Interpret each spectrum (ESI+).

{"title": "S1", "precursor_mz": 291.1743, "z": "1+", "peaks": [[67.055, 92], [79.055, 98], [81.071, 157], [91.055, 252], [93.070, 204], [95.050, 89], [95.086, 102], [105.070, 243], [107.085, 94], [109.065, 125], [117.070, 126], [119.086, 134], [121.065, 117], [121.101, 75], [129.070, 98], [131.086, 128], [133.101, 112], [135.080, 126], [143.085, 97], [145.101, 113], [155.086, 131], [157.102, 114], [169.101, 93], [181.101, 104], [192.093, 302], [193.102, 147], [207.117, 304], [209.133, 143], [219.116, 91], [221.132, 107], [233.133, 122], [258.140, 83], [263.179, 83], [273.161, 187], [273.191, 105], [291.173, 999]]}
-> Unknown. Observed at 158 s.

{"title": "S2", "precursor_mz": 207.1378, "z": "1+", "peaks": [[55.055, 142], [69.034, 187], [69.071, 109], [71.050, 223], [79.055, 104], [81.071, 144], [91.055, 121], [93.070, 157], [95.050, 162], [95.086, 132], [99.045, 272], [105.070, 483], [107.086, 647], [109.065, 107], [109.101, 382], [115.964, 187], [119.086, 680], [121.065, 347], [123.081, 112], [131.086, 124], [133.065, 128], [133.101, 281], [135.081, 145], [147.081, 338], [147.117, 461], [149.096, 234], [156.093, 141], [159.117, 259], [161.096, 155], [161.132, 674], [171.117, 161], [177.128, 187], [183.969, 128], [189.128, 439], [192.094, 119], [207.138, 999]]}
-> The ion is C13H19O2+. Observed at 154 s.
Peak formulas, by exact mass: 55.055 C4H7+ | 69.034 C4H5O+ | 69.071 C5H9+ | 71.050 C4H7O+ | 79.055 C6H7+ | 81.071 C6H9+ | 91.055 C7H7+ | 93.070 C7H9+ | 95.050 C6H7O+ | 95.086 C7H11+ | 99.045 C5H7O2+ | 105.070 C8H9+ | 107.086 C8H11+ | 109.065 C7H9O+ (loss of C6H10O) | 109.101 C8H13+ (loss of C5H6O2) | 119.086 C9H11+ (loss of C4H8O2) | 121.065 C8H9O+ (loss of C5H10O) | 123.081 C8H11O+ (loss of C5H8O) | 131.086 C10H11+ (loss of C3H8O2) | 133.065 C9H9O+ (loss of C4H10O) | 135.081 C9H11O+ (loss of C4H8O) | 147.081 C10H11O+ (loss of C3H8O) | 147.117 C11H15+ (loss of C2H4O2) | 149.096 C10H13O+ (loss of C3H6O) | 156.093 C12H12+• | 159.117 C12H15+ (loss of CH4O2) | 161.096 C11H13O+ (loss of C2H6O) | 161.132 C12H17+ (loss of CH2O2) | 171.117 C13H15+ (loss of 2 H2O) | 177.128 C12H17O+ (loss of CH2O) | 189.128 C13H17O+ (loss of H2O) | 207.138 precursor

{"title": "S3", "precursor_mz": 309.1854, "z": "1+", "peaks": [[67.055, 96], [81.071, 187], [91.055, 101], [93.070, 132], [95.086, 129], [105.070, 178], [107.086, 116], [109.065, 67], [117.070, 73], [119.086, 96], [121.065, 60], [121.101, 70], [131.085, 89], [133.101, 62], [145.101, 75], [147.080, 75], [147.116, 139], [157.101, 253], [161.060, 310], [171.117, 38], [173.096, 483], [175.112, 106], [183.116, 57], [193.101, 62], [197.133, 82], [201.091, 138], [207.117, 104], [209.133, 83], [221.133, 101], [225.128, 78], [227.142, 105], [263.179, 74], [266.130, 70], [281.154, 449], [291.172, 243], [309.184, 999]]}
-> The ion is C21H25O2+. Observed at 157 s.
Peak formulas, by exact mass: 67.055 C5H7+ | 81.071 C6H9+ | 91.055 C7H7+ | 93.070 C7H9+ | 95.086 C7H11+ | 105.070 C8H9+ | 107.086 C8H11+ | 109.065 C7H9O+ | 117.070 C9H9+ | 119.086 C9H11+ | 121.065 C8H9O+ | 131.085 C10H11+ | 145.101 C11H13+ | 147.080 C10H11O+ | 147.116 C11H15+ | 157.101 C12H13+ | 161.060 C10H9O2+ | 171.117 C13H15+ | 173.096 C12H13O+ | 175.112 C12H15O+ | 193.101 C15H13+ | 197.133 C15H17+ | 201.091 C13H13O2+ | 207.117 C16H15+ | 209.133 C16H17+ | 221.133 C17H17+ (loss of C4H8O2) | 225.128 C16H17O+ (loss of C5H8O) | 281.154 C19H21O2+ (loss of C2H4) | 309.184 precursor

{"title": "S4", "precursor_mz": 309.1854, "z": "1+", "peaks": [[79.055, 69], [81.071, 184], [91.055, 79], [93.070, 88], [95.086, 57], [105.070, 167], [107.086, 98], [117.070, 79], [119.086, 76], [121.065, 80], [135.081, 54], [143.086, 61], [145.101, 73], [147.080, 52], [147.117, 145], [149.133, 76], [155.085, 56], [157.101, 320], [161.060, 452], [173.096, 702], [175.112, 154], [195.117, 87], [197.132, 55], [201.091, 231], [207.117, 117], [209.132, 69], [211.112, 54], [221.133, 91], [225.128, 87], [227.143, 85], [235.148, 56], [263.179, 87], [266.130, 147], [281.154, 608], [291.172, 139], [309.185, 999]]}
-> The ion is C21H25O2+. Observed at 153 s.
Peak formulas, by exact mass: 79.055 C6H7+ | 81.071 C6H9+ | 91.055 C7H7+ | 93.070 C7H9+ | 95.086 C7H11+ | 105.070 C8H9+ | 107.086 C8H11+ | 117.070 C9H9+ | 119.086 C9H11+ | 121.065 C8H9O+ | 135.081 C9H11O+ | 143.086 C11H11+ | 145.101 C11H13+ | 147.080 C10H11O+ | 147.117 C11H15+ | 149.133 C11H17+ | 155.085 C12H11+ | 157.101 C12H13+ | 161.060 C10H9O2+ | 173.096 C12H13O+ | 175.112 C12H15O+ | 195.117 C15H15+ | 197.132 C15H17+ | 201.091 C13H13O2+ | 207.117 C16H15+ | 211.112 C15H15O+ (loss of C6H10O) | 221.133 C17H17+ (loss of C4H8O2) | 225.128 C16H17O+ (loss of C5H8O) | 227.143 C16H19O+ (loss of C5H6O) | 266.130 C18H18O2+• | 281.154 C19H21O2+ (loss of C2H4) | 309.185 precursor

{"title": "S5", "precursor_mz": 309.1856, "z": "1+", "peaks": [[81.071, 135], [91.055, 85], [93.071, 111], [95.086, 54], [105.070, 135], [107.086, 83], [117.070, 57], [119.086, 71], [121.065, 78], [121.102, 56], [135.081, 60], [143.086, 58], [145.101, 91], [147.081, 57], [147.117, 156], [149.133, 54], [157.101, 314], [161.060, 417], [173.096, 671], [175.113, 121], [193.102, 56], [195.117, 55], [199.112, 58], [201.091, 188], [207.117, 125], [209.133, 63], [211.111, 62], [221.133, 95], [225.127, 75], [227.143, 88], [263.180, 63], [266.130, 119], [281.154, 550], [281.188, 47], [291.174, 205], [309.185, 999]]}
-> The ion is C21H25O2+. Observed at 155 s.
Peak formulas, by exact mass: 81.071 C6H9+ | 91.055 C7H7+ | 93.071 C7H9+ | 95.086 C7H11+ | 105.070 C8H9+ | 107.086 C8H11+ | 117.070 C9H9+ | 119.086 C9H11+ | 121.065 C8H9O+ | 135.081 C9H11O+ | 143.086 C11H11+ | 145.101 C11H13+ | 147.081 C10H11O+ | 147.117 C11H15+ | 149.133 C11H17+ | 157.101 C12H13+ | 161.060 C10H9O2+ | 173.096 C12H13O+ | 175.113 C12H15O+ | 193.102 C15H13+ | 195.117 C15H15+ | 199.112 C14H15O+ | 201.091 C13H13O2+ | 207.117 C16H15+ | 209.133 C16H17+ | 221.133 C17H17+ (loss of C4H8O2) | 227.143 C16H19O+ (loss of C5H6O) | 263.180 C20H23+ (loss of CH2O2) | 266.130 C18H18O2+• | 281.154 C19H21O2+ (loss of C2H4) | 291.174 C21H23O+ (loss of H2O) | 309.185 precursor

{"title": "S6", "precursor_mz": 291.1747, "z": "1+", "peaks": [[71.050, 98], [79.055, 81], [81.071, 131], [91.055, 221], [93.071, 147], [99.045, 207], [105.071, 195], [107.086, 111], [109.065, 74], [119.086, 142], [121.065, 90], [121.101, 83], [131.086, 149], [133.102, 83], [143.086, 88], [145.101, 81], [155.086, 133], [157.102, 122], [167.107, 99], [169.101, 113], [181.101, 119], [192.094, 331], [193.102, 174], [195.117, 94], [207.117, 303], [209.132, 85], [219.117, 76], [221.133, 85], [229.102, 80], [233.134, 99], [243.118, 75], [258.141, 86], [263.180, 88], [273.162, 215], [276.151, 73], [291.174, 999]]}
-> Best ion formula, uncertain: C21H23O+. Observed at 153 s.
Peak formulas, by exact mass: 71.050 C4H7O+ | 79.055 C6H7+ | 81.071 C6H9+ | 91.055 C7H7+ | 93.071 C7H9+ | 105.071 C8H9+ | 107.086 C8H11+ | 109.065 C7H9O+ | 119.086 C9H11+ | 121.065 C8H9O+ | 131.086 C10H11+ | 143.086 C11H11+ | 145.101 C11H13+ | 155.086 C12H11+ | 157.102 C12H13+ | 169.101 C13H13+ | 181.101 C14H13+ | 192.094 C15H12+• | 193.102 C15H13+ (loss of C6H10O) | 195.117 C15H15+ (loss of C6H8O) | 207.117 C16H15+ (loss of C5H8O) | 209.132 C16H17+ (loss of C5H6O) | 219.117 C17H15+ (loss of C4H8O) | 221.133 C17H17+ (loss of C4H6O) | 229.102 C18H13+ (loss of C3H10O) | 233.134 C18H17+ (loss of C3H6O) | 243.118 C19H15+ (loss of C2H8O) | 258.141 C20H18+• | 263.180 C20H23+ (loss of CO) | 276.151 C20H20O+• | 291.174 precursor

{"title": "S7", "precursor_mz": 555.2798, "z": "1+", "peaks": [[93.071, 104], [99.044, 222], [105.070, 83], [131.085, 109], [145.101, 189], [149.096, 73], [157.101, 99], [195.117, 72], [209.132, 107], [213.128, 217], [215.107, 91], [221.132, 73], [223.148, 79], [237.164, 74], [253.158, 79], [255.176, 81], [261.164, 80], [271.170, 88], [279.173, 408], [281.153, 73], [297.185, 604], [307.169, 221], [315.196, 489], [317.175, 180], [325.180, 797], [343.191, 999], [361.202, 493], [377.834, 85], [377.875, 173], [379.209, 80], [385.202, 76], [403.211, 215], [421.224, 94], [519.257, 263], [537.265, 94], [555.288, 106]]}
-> The ion is C28H43O11+. Observed at 158 s.
Peak formulas, by exact mass: 93.071 C7H9+ | 99.044 C5H7O2+ | 105.070 C8H9+ | 131.085 C10H11+ | 145.101 C11H13+ | 149.096 C10H13O+ | 157.101 C12H13+ | 195.117 C15H15+ | 209.132 C16H17+ | 213.128 C15H17O+ | 215.107 C14H15O2+ | 237.164 C18H21+ | 255.176 C18H23O+ | 261.164 C20H21+ | 271.170 C18H23O2+ | 297.185 C20H25O2+ | 315.196 C20H27O3+ | 317.175 C19H25O4+ | 343.191 C21H27O4+ | 361.202 C21H29O5+ | 421.224 C23H33O7+ | 555.288 precursor

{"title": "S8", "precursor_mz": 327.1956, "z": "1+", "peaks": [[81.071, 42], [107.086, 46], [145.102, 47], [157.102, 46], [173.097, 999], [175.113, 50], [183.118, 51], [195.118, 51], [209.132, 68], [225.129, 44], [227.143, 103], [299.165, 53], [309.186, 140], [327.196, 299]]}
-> The ion is C21H27O3+. Observed at 155 s.
Peak formulas, by exact mass: 81.071 C6H9+ | 107.086 C8H11+ | 145.102 C11H13+ | 157.102 C12H13+ | 173.097 C12H13O+ | 175.113 C12H15O+ | 183.118 C14H15+ | 195.118 C15H15+ | 209.132 C16H17+ | 225.129 C16H17O+ | 227.143 C16H19O+ | 299.165 C19H23O3+ (loss of C2H4) | 309.186 C21H25O2+ (loss of H2O) | 327.196 precursor

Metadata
Source: Marsdenia verrucosa
Mass spectrometer: Q Exactive
Study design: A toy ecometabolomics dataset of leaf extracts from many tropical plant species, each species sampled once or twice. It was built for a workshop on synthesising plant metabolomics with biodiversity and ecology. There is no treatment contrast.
Material: leaves
Extract: ethyl acetate (100%)
Method: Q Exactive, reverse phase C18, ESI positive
Title: sdiv ecometabolomics toydataset
